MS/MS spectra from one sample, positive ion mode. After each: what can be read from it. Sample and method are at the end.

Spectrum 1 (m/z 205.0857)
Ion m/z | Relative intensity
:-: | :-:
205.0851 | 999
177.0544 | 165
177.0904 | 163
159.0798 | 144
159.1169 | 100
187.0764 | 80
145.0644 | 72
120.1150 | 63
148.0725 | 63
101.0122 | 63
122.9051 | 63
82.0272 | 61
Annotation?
Composition C12H13O3+; not identified further. tR 0.3 min.
Structure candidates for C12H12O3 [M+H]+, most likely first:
7-hydroxy-3,7-dimethylcyclohepta[b]pyran-2-one, Cc1cc2c(oc1=O)C=CC(C)(O)C=C2, p=0.20
other, p=0.80
Peak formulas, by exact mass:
m/z 145.0644 C10H9O+
m/z 159.0798 C11H11O+
m/z 177.0544 C10H9O3+
m/z 177.0904 C11H13O2+
m/z 205.0851 precursor

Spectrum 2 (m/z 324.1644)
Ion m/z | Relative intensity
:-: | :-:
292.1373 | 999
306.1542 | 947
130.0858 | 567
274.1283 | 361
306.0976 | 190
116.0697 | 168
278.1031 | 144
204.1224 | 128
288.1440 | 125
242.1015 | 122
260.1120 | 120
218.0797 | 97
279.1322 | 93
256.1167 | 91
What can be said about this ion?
Ion C13H26NO8+, likely [M+H]+ of C13H25NO8; structure open. Likely class: Organooxygen compounds. tR 0.8 min.
Peak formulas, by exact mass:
m/z 116.0697 C5H10NO2+
m/z 130.0858 C6H12NO2+
m/z 204.1224 C9H18NO4+
m/z 242.1015 C11H16NO5+
m/z 256.1167 C12H18NO5+
m/z 260.1120 C11H18NO6+
m/z 274.1283 C12H20NO6+
m/z 288.1440 C13H22NO6+
m/z 292.1373 C12H22NO7+
m/z 306.1542 C13H24NO7+

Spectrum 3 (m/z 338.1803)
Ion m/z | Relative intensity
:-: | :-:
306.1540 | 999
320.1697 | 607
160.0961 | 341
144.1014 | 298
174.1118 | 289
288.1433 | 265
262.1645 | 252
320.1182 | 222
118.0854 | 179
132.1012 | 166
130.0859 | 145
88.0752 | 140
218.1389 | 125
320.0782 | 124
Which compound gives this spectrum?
Ion C14H28NO8+, likely [M+H]+ of C14H27NO8; structure open. tR 0.9 min.
Peak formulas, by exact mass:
m/z 88.0752 C4H10NO+
m/z 118.0854 C5H12NO2+
m/z 130.0859 C6H12NO2+
m/z 132.1012 C6H14NO2+
m/z 144.1014 C7H14NO2+
m/z 160.0961 C7H14NO3+
m/z 174.1118 C8H16NO3+
m/z 262.1645 C12H24NO5+
m/z 288.1433 C13H22NO6+
m/z 306.1540 C13H24NO7+
m/z 320.1697 C14H26NO7+

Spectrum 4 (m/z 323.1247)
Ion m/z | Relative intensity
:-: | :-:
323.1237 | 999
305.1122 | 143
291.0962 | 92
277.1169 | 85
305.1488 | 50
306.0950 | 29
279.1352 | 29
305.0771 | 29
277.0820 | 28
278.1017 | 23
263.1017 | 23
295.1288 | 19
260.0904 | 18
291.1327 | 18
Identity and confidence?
Composition C15H19N2O6+; not identified further. tR 1.0 min.
Peak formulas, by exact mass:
m/z 260.0904 C14H14NO4+
m/z 263.1017 C13H15N2O4+
m/z 277.1169 C14H17N2O4+
m/z 278.1017 C14H16NO5+
m/z 291.0962 C14H15N2O5+
m/z 295.1288 C14H19N2O5+
m/z 305.1122 C15H17N2O5+
m/z 306.0950 C15H16NO6+
m/z 323.1237 precursor

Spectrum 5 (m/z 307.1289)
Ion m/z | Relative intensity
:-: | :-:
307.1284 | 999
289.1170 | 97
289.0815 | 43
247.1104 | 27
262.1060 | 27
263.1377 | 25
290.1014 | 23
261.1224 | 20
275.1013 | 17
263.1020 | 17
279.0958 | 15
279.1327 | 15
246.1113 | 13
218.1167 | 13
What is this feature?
Composition C15H19N2O5+; not identified further. tR 1.2 min.
Peak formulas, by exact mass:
m/z 218.1167 C13H16NO2+
m/z 246.1113 C14H16NO3+
m/z 261.1224 C14H17N2O3+
m/z 262.1060 C14H16NO4+
m/z 263.1020 C13H15N2O4+
m/z 263.1377 C14H19N2O3+
m/z 275.1013 C14H15N2O4+
m/z 279.0958 C13H15N2O5+
m/z 279.1327 C14H19N2O4+
m/z 289.1170 C15H17N2O4+
m/z 290.1014 C15H16NO5+
m/z 307.1284 precursor

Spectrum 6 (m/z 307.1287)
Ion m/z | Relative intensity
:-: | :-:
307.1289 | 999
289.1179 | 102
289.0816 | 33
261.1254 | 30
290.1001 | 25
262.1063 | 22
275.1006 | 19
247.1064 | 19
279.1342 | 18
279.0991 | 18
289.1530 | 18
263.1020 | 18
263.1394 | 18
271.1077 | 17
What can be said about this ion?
Composition C15H19N2O5+; not identified further. tR 1.6 min.
Peak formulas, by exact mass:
m/z 247.1064 C13H15N2O3+
m/z 262.1063 C14H16NO4+
m/z 263.1020 C13H15N2O4+
m/z 271.1077 C15H15N2O3+
m/z 275.1006 C14H15N2O4+
m/z 289.1179 C15H17N2O4+
m/z 290.1001 C15H16NO5+
m/z 307.1289 precursor

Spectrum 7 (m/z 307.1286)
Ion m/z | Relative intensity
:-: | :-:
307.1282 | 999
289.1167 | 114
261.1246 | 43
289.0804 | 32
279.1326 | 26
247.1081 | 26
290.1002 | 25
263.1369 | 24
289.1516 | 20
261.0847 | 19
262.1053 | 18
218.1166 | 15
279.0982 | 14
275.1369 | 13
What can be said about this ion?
Composition C15H19N2O5+; not identified further. tR 1.7 min.
Peak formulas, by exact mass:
m/z 218.1166 C13H16NO2+
m/z 262.1053 C14H16NO4+
m/z 263.1369 C14H19N2O3+
m/z 279.1326 C14H19N2O4+
m/z 289.1167 C15H17N2O4+
m/z 290.1002 C15H16NO5+
m/z 307.1282 precursor

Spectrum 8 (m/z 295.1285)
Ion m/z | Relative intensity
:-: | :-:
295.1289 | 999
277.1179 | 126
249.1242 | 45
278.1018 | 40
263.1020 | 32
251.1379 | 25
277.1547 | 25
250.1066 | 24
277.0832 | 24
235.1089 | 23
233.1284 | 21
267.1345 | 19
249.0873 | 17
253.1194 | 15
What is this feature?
Composition C14H19N2O5+; not identified further. tR 2.0 min.
Peak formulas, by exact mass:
m/z 233.1284 C13H17N2O2+
m/z 250.1066 C13H16NO4+
m/z 251.1379 C13H19N2O3+
m/z 263.1020 C13H15N2O4+
m/z 277.1179 C14H17N2O4+
m/z 278.1018 C14H16NO5+
m/z 295.1289 precursor

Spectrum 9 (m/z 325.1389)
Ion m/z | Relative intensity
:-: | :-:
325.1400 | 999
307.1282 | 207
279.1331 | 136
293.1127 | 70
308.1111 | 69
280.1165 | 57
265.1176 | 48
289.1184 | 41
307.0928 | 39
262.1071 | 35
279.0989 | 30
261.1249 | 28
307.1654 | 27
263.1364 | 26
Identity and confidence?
Ion C15H21N2O6+, likely [M+H]+ of C15H20N2O6; structure open. tR 2.3 min.
Peak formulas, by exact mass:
m/z 262.1071 C14H16NO4+
m/z 265.1176 C13H17N2O4+
m/z 279.1331 C14H19N2O4+
m/z 280.1165 C14H18NO5+
m/z 293.1127 C14H17N2O5+
m/z 307.1282 C15H19N2O5+
m/z 308.1111 C15H18NO6+
m/z 325.1400 precursor

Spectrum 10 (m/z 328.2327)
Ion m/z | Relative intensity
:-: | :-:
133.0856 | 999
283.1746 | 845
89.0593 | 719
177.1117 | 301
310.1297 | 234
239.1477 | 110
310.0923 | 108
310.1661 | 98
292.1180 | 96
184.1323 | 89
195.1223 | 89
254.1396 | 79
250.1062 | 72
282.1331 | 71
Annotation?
Ion C14H34NO7+, likely [M+NH4]+ of C14H30O7; structure open. Likely class: Organooxygen compounds. tR 2.6 min.
Peak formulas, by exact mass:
m/z 89.0593 C4H9O2+
m/z 133.0856 C6H13O3+
m/z 177.1117 C8H17O4+
m/z 195.1223 C8H19O5+
m/z 239.1477 C10H23O6+
m/z 283.1746 C12H27O7+

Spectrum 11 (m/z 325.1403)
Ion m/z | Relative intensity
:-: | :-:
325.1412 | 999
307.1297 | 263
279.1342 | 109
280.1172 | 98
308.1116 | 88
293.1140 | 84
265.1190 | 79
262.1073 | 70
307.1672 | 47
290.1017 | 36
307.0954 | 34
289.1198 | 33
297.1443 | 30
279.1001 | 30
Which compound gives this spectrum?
Best formula C16H16N6O2 as [M+H]+; not identified further. tR 2.7 min.
Peak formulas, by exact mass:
m/z 262.1073 C15H12N5+
m/z 265.1190 C14H13N6+
m/z 279.1342 C15H15N6+
m/z 280.1172 C15H14N5O+
m/z 290.1017 C16H12N5O+
m/z 293.1140 C15H13N6O+
m/z 297.1443 C15H17N6O+
m/z 307.1297 C16H15N6O+
m/z 308.1116 C16H14N5O2+
m/z 325.1412 precursor

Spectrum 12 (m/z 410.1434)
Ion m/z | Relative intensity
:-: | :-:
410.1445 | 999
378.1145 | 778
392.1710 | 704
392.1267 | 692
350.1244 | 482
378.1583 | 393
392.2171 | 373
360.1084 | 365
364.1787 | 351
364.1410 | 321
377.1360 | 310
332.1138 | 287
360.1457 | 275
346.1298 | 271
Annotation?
No confident match or formula. tR 3.6 min.

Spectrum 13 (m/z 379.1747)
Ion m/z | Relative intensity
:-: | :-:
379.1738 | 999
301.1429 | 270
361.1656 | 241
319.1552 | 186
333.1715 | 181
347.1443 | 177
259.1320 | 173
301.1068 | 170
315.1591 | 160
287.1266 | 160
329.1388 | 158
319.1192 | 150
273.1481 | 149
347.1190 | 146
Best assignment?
Ion C20H27O7+, likely [M+H]+ of C20H26O7; structure open. tR 5.9 min.
Peak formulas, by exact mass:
m/z 259.1320 C16H19O3+
m/z 273.1481 C17H21O3+
m/z 287.1266 C17H19O4+
m/z 301.1068 C17H17O5+
m/z 301.1429 C18H21O4+
m/z 315.1591 C19H23O4+
m/z 379.1738 precursor

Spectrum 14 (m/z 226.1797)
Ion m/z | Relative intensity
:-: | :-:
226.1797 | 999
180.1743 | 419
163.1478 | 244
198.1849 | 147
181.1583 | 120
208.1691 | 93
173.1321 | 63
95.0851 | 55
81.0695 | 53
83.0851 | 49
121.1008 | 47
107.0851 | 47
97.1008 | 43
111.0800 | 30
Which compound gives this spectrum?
Composition C13H24NO2+; not identified further. tR 6.6 min.
Peak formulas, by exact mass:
m/z 81.0695 C6H9+
m/z 83.0851 C6H11+
m/z 95.0851 C7H11+
m/z 97.1008 C7H13+
m/z 107.0851 C8H11+
m/z 111.0800 C7H11O+
m/z 121.1008 C9H13+
m/z 163.1478 C12H19+
m/z 173.1321 C13H17+
m/z 180.1743 C12H22N+
m/z 181.1583 C12H21O+
m/z 198.1849 C12H24NO+
m/z 208.1691 C13H22NO+
m/z 226.1797 precursor

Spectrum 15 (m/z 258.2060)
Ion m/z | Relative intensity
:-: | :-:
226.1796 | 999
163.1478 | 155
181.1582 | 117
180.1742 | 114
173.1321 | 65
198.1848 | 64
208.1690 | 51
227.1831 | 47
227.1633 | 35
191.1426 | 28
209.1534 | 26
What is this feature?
Ion C14H28NO3+, likely [M+H]+ of C14H27NO3; structure open. Likely class: Fatty Acyls. tR 8.1 min.
Structure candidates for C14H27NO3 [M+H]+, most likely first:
COC(=O)CCCCCCCCCCCC(N)=O (in silico), p=0.09
14-amino-14-oxotetradecanoic acid, NC(=O)CCCCCCCCCCCCC(=O)O (in silico), p=0.03
other, p=0.88
Peak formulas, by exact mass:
m/z 163.1478 C12H19+
m/z 173.1321 C13H17+
m/z 180.1742 C12H22N+
m/z 181.1582 C12H21O+
m/z 198.1848 C12H24NO+
m/z 208.1690 C13H22NO+
m/z 226.1796 C13H24NO2+

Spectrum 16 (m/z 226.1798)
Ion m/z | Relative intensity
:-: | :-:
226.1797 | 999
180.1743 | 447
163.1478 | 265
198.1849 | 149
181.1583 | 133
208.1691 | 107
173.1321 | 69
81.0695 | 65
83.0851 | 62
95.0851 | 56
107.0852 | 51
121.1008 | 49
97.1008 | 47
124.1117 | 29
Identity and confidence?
Composition C13H24NO2+; not identified further. tR 8.1 min.
Peak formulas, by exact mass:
m/z 81.0695 C6H9+
m/z 83.0851 C6H11+
m/z 95.0851 C7H11+
m/z 97.1008 C7H13+
m/z 107.0852 C8H11+
m/z 121.1008 C9H13+
m/z 124.1117 C8H14N+
m/z 163.1478 C12H19+
m/z 173.1321 C13H17+
m/z 180.1743 C12H22N+
m/z 181.1583 C12H21O+
m/z 198.1849 C12H24NO+
m/z 208.1691 C13H22NO+
m/z 226.1797 precursor

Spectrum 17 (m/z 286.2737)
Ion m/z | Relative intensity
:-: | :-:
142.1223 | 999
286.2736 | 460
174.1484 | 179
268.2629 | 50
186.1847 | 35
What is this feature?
Composition C17H36NO2+; not identified further. tR 8.2 min.
Peak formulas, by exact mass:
m/z 142.1223 C8H16NO+
m/z 174.1484 C9H20NO2+
m/z 268.2629 C17H34NO+
m/z 286.2736 precursor

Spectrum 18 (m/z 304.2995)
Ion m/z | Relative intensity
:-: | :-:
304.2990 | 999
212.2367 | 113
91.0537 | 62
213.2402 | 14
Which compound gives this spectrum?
[M]+ of C21H38N: Benzododecinium, CCCCCCCCCCCC[N+](C)(C)Cc1ccccc1, or an isomer much like it. Likely class: Benzene and substituted derivatives. tR 8.8 min.
Structure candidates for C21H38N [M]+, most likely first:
Benzododecinium, CCCCCCCCCCCC[N+](C)(C)Cc1ccccc1, p=0.96
other, p=0.04
Peak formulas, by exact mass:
m/z 91.0537 C7H7+
m/z 212.2367 C14H30N+
m/z 304.2990 precursor

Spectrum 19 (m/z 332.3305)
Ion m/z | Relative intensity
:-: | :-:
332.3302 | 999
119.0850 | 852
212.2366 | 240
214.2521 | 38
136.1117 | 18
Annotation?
Composition C23H42N+; not identified further. Likely class: Benzene and substituted derivatives. tR 9.2 min.
Peak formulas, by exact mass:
m/z 119.0850 C9H11+
m/z 212.2366 C14H30N+
m/z 214.2521 C14H32N+
m/z 332.3302 precursor

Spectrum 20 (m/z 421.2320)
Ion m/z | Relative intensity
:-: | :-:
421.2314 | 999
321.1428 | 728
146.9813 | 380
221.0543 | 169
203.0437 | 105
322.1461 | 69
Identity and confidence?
Ion C18H39NaO7P+, likely [M+Na]+ of C18H39O7P; structure open. Likely class: Organic phosphoric acids and derivatives. tR 9.6 min.
Structure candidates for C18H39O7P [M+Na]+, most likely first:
Tri(butoxyethyl)phosphate, CCCCOCCOP(=O)(OCCOCCCC)OCCOCCCC, p=0.17
other, p=0.83
Peak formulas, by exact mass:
m/z 146.9813 C2H5NaO4P+
m/z 203.0437 C6H13NaO4P+
m/z 221.0543 C6H15NaO5P+
m/z 321.1428 C12H27NaO6P+
m/z 421.2314 precursor

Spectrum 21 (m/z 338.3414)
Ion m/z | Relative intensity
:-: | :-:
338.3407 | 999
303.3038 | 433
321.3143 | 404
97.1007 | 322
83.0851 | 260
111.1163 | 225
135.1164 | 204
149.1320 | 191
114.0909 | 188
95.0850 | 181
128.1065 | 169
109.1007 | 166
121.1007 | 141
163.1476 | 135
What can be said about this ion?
Composition C22H44NO+; not identified further. Likely class: Fatty Acyls. tR 11.0 min.
Peak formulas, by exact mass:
m/z 83.0851 C6H11+
m/z 95.0850 C7H11+
m/z 97.1007 C7H13+
m/z 109.1007 C8H13+
m/z 111.1163 C8H15+
m/z 114.0909 C6H12NO+
m/z 121.1007 C9H13+
m/z 128.1065 C7H14NO+
m/z 135.1164 C10H15+
m/z 149.1320 C11H17+
m/z 163.1476 C12H19+
m/z 303.3038 C22H39+
m/z 321.3143 C22H41O+
m/z 338.3407 precursor

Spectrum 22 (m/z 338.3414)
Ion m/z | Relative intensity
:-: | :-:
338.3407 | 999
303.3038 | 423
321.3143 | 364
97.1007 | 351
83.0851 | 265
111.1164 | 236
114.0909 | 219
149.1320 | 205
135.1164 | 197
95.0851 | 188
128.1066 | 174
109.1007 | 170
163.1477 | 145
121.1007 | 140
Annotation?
Composition C22H44NO+; not identified further. Likely class: Fatty Acyls. tR 11.1 min.
Peak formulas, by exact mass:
m/z 83.0851 C6H11+
m/z 95.0851 C7H11+
m/z 97.1007 C7H13+
m/z 109.1007 C8H13+
m/z 111.1164 C8H15+
m/z 114.0909 C6H12NO+
m/z 121.1007 C9H13+
m/z 128.1066 C7H14NO+
m/z 135.1164 C10H15+
m/z 149.1320 C11H17+
m/z 163.1477 C12H19+
m/z 303.3038 C22H39+
m/z 321.3143 C22H41O+
m/z 338.3407 precursor

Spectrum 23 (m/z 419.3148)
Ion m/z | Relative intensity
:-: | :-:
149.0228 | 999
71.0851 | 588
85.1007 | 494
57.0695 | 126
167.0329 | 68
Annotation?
Formula C26H42O4 ([M+H]+), rings plus double bonds: 6. No structure assigned. tR 11.7 min.
Peak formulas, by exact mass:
m/z 57.0695 C4H9+
m/z 71.0851 C5H11+
m/z 85.1007 C6H13+
m/z 149.0228 C8H5O3+
m/z 167.0329 C8H7O4+

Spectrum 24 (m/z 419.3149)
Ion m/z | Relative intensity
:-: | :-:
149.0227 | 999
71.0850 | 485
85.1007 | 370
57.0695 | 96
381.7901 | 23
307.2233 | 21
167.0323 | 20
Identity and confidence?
Ion C26H43O4+; neutral C26H42O4, RDBE 6; structure open. tR 11.9 min.
Peak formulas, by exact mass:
m/z 57.0695 C4H9+
m/z 71.0850 C5H11+
m/z 85.1007 C6H13+
m/z 149.0227 C8H5O3+

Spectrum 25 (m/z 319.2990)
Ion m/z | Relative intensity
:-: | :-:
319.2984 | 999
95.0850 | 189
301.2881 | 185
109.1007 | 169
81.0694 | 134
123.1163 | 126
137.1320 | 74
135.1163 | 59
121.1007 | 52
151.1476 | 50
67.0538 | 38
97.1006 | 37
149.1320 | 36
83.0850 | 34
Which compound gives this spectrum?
Composition C22H39O+; not identified further. Likely class: Fatty Acyls. tR 11.9 min.
Peak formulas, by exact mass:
m/z 67.0538 C5H7+
m/z 81.0694 C6H9+
m/z 83.0850 C6H11+
m/z 95.0850 C7H11+
m/z 97.1006 C7H13+
m/z 109.1007 C8H13+
m/z 121.1007 C9H13+
m/z 123.1163 C9H15+
m/z 135.1163 C10H15+
m/z 137.1320 C10H17+
m/z 149.1320 C11H17+
m/z 151.1476 C11H19+
m/z 301.2881 C22H37+
m/z 319.2984 precursor

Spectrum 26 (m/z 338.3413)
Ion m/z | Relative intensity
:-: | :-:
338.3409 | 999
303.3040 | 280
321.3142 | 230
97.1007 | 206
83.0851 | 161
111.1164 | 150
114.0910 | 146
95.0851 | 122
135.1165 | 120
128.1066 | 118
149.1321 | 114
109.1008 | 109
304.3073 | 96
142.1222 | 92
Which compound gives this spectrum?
Ion C22H44NO+, likely [M+H]+ of C22H43NO; structure open. Likely class: Fatty Acyls. tR 12.0 min.
Peak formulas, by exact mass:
m/z 83.0851 C6H11+
m/z 95.0851 C7H11+
m/z 97.1007 C7H13+
m/z 109.1008 C8H13+
m/z 111.1164 C8H15+
m/z 114.0910 C6H12NO+
m/z 128.1066 C7H14NO+
m/z 135.1165 C10H15+
m/z 142.1222 C8H16NO+
m/z 149.1321 C11H17+
m/z 303.3040 C22H39+
m/z 321.3142 C22H41O+
m/z 338.3409 precursor

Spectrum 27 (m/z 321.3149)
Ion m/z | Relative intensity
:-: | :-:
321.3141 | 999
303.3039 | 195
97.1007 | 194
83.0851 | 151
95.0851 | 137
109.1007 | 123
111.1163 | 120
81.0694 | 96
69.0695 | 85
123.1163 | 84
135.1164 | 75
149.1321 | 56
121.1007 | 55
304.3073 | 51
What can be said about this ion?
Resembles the [M+H-H2O]+ spectrum of FA 18:1 (m/z 265.2526); the precursor differs by +C4H8. (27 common, 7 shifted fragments) That gives C22H41O+. Probably C4H8 more (longer chain); the site is not known. Treat the relationship as a lead only. Possibly an in-source product of scan 26. tR 12.0 min.
Peak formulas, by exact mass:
m/z 69.0695 C5H9+
m/z 81.0694 C6H9+
m/z 83.0851 C6H11+
m/z 95.0851 C7H11+
m/z 97.1007 C7H13+
m/z 109.1007 C8H13+
m/z 111.1163 C8H15+
m/z 121.1007 C9H13+
m/z 123.1163 C9H15+
m/z 135.1164 C10H15+
m/z 149.1321 C11H17+
m/z 303.3039 C22H39+
m/z 321.3141 precursor

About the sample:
Source given for the study: environmental samples
Acquired on: Q Exactive
Material: deep seawater dissolved organic matter
Setting: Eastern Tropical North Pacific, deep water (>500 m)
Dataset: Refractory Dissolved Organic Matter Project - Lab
Tags: dissolved organic matter
